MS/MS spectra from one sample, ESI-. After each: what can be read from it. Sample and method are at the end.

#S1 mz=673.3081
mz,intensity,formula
57.0344,4,C3H5O-
59.0138,16,C2H3O2-
71.0138,23,C3H3O2-
72.9931,4,C2HO3-
73.0293,5,C3H5O2-
75.0088,13,C2H3O3-
83.0139,2,C4H3O2-
85.0296,25,C4H5O2-
87.0088,6,C3H3O3-
89.0246,5,C3H5O3-
95.0137,4,C5H3O2-
99.0089,7,C4H3O3-
101.0245,7,C4H5O3-
113.0246,24,C5H5O3-
115.0038,3,C4H3O4-
193.0352,3,C6H9O7-
285.0400,10,C15H9O6-
291.2333,2,C19H31O2-
335.2219,1,
337.0782,2,C12H17O11-
593.1317,3,
673.3079,100,C32H49O15- precursor
Assignment: C32H49O15-; most likely C32H50O15 as [M-H]-. No structure assigned. Estimated probability 0.97. CE 27.5.

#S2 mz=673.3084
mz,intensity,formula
59.0139,56,C2H3O2-
71.0139,52,C3H3O2-
73.0295,13,C3H5O2-
83.0139,8,C4H3O2-
85.0296,27,C4H5O2-
88.9882,10,
89.0245,15,C3H5O3-
99.0090,6,
101.0245,29,C4H5O3-
113.0246,21,C5H5O3-
167.0349,8,
261.2230,18,
305.2125,11,
311.0775,8,
312.0818,7,
331.1912,6,
349.1999,12,
449.2545,12,
467.2655,18,
493.2448,66,C26H37O9-
511.2552,100,C26H39O10-
673.3162,12,C32H49O15- precursor
Assignment: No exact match. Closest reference: Steviolbioside, C=C1CC23CCC4C(C)(C(=O)O)CCCC4(C)C2CCC1(OC1OC(CO)C(O)C(O)C1OC1OC(CO)C(O)C(O)C1O)C3 ([M-H]- 641.3179), shifted by +31.9898 (+O2). That gives C32H50O15 ([M-H]-). The link is tentative. CE 27.5.

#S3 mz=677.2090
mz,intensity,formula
59.0139,5,C2H3O2-
71.0138,2,
99.0089,2,
117.0349,5,C8H5O-
132.0218,2,
134.0376,75,C8H6O2-•
149.0612,7,C9H9O2-
160.0164,7,
175.0404,9,C10H7O3-
193.0508,100,C10H9O4-
194.0541,2,
229.1444,2,
633.2205,2,
Assignment: The ion is C32H37O16-. Estimated probability 0.94. CE 27.5.

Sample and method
Study organism: Scutellaria barbata
Instrument: Q Exactive
Data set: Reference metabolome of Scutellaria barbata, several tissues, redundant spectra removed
